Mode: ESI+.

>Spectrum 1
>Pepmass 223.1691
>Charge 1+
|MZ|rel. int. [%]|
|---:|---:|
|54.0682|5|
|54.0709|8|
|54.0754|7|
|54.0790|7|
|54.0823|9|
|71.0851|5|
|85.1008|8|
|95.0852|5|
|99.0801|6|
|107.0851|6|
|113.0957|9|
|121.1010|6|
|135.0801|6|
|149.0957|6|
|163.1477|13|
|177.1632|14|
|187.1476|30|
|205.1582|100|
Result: Fragment formulas: 205.1582 C14H21O+, 187.1476 C14H19+, 177.1632 C13H21+, 163.1477 C12H19+. The ion is C14H23O2+. RT = 7.3 min

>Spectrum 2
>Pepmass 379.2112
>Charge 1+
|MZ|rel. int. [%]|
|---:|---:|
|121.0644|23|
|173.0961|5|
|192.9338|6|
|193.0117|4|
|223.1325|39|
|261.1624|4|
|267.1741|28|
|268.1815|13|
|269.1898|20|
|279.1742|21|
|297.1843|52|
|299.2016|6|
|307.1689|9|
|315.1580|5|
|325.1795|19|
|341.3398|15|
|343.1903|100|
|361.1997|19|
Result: Likely formula C21H30O6 ([M+H]+, ion C21H31O6+). RT = 7.3 min.
Candidates for C21H30O6 [M+H]+, with the chance of each: 0.28 CC12CCC(=O)C=C1CCC1C2C(O)CC2(C)C1CCC2(O)C(O)C(=O)O | 0.06 CC12CCC(=O)C=C1CCC1C2C(O)CC2(C)C1CC(O)C2C(O)C(=O)O | 0.03 CC12CCC(=O)C=C1CCC1C2C(O)(O)CC2(C)C1CCC2(O)C(=O)CO | 0.63 other

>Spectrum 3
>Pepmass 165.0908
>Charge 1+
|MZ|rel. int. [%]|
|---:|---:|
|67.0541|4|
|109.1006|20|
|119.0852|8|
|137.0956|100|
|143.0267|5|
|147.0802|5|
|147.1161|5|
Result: The ion is C10H13O2+. RT = 7.5 min.
Candidates for C10H12O2 [M+H]+, with the chance of each: 0.07 Duroquinone, CC1=C(C)C(=O)C(C)=C(C)C1=O | 0.04 Thymoquinone, CC1=CC(=O)C(C(C)C)=CC1=O | 0.89 other

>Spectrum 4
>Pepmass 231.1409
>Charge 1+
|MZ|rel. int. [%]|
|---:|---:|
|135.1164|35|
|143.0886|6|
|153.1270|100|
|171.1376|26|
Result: The ion is C12H23O2S+. RT = 7.7 min

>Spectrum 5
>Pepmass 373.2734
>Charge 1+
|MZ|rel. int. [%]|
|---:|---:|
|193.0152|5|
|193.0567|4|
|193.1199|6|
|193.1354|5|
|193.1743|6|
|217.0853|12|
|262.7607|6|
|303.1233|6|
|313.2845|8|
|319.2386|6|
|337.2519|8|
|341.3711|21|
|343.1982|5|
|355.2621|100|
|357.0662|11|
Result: The ion is C24H37O3+. RT = 8.1 min.
Candidates for C24H40O5 [M+H-2H2O]+, with the chance of each: 0.25 Muricholic acid, CC(CCC(=O)O)C1CCC2C3C(O)C(O)C4CC(O)CCC4(C)C3CCC12C | 0.05 cholic acid, CC(CCC(=O)O)C1CCC2C3C(O)CC4CC(O)CCC4(C)C3CC(O)C12C | 0.70 other

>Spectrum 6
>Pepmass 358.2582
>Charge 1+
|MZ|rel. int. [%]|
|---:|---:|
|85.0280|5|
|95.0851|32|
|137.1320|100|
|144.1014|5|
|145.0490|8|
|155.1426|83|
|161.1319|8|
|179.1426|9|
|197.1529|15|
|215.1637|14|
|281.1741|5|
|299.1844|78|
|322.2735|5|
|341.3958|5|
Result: Assigned ions: 299.1844 C16H27O5+, 215.1637 C12H23O3+, 197.1529 C12H21O2+, 155.1426 C10H19O+, 137.1320 C10H17+, 95.0851 C7H11+. The ion is C19H36NO5+. RT = 8.2 min

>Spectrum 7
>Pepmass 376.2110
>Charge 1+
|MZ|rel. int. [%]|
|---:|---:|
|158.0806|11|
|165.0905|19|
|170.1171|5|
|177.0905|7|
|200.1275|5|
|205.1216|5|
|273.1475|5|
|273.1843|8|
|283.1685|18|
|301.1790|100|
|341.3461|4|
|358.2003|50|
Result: Assigned ions: 358.2003 C21H28NO4+, 301.1790 C19H25O3+, 283.1685 C19H23O2+, 273.1843 C18H25O2+, 165.0905 C10H13O2+, 158.0806 C7H12NO3+. Likely formula C21H29NO5 ([M+H]+, ion C21H30NO5+). RT = 8.5 min

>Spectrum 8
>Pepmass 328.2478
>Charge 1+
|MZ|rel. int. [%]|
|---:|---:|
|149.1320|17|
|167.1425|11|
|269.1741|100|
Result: The ion is C18H34NO4+. RT = 8.6 min

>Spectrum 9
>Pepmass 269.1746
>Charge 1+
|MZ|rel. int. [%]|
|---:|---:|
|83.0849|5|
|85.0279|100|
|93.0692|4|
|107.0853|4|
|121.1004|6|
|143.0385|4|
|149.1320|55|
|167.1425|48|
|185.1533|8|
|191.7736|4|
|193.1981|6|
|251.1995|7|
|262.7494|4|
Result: The ion is C15H25O4+. May be an in-source fragment. RT = 8.6 min

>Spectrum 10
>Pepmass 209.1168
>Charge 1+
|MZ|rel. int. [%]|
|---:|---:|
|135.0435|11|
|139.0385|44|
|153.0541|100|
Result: The ion is C12H17O3+. RT = 8.6 min

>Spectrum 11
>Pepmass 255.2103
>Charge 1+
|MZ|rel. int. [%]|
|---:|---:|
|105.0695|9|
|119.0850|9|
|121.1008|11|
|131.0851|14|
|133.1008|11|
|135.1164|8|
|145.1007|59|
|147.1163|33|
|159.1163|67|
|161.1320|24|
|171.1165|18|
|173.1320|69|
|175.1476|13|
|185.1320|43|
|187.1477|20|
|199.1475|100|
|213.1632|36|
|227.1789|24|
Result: The ion is C19H27+. May be an in-source fragment. RT = 8.7 min

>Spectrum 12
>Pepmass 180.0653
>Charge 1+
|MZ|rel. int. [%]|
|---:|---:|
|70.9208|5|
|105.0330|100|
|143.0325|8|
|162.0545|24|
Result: Peaks explained: 162.0545 C9H8NO2+, 105.0330 C7H5O+. Best structure, with high confidence: Hippuric acid, O=C(O)CNC(=O)c1ccccc1 (C9H9NO3, [M+H]+). Class: Benzene and substituted derivatives. RT = 8.8 min.
Candidates for C9H9NO3 [M+H]+, with the chance of each: 0.91 Hippuric acid, O=C(O)CNC(=O)c1ccccc1 | 0.09 other

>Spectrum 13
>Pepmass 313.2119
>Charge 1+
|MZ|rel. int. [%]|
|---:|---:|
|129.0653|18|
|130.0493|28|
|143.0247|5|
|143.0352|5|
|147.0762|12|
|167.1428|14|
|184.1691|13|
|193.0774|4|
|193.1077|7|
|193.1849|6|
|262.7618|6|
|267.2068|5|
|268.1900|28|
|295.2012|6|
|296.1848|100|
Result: Main product ions: 296.1848 C16H26NO4+, 130.0493 C5H8NO3+. Likely formula C16H28N2O4 ([M+H]+, ion C16H29N2O4+). Class: Carboxylic acids and derivatives. RT = 8.9 min

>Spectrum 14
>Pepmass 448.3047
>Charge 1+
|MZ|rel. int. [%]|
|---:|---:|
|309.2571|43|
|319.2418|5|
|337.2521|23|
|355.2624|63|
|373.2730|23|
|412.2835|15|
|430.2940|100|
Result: Main product ions: 430.2940 C26H40NO4+, 412.2835 C26H38NO3+, 373.2730 C24H37O3+, 355.2624 C24H35O2+, 337.2521 C24H33O+, 309.2571 C23H33+. The ion is C26H42NO5+. RT = 9.1 min

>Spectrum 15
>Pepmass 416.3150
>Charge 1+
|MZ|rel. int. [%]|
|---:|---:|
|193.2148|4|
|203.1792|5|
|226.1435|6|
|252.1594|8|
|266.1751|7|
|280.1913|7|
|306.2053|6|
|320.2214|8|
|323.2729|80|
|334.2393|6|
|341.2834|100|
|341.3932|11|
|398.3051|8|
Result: The ion is C26H42NO3+. RT = 9.4 min

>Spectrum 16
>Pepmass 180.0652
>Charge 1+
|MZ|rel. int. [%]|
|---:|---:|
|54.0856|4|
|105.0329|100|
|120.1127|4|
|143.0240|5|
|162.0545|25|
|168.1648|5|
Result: Likely formula C9H9NO3 ([M+H]+, ion C9H10NO3+). RT = 9.6 min.
Candidates for C9H9NO3 [M+H]+, with the chance of each: 0.43 Hippuric acid, O=C(O)CNC(=O)c1ccccc1 | 0.03 O=C(O)CNC=C1C=CC=CC1=O | 0.54 other

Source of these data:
Organism or sample type: Homo sapiens
Mass spectrometer: LTQ Orbitrap
This injection: treatment: bilberry (Vaccinium myrtillus) supplement; method: positive ionization, DDA, LTQ Orbitrap; time: 24 h; material: urine
Dataset: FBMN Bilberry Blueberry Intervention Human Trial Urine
Tags: Metabolomics, Clinical trial, Human Urine, High Resolution LC-MS
MassIVE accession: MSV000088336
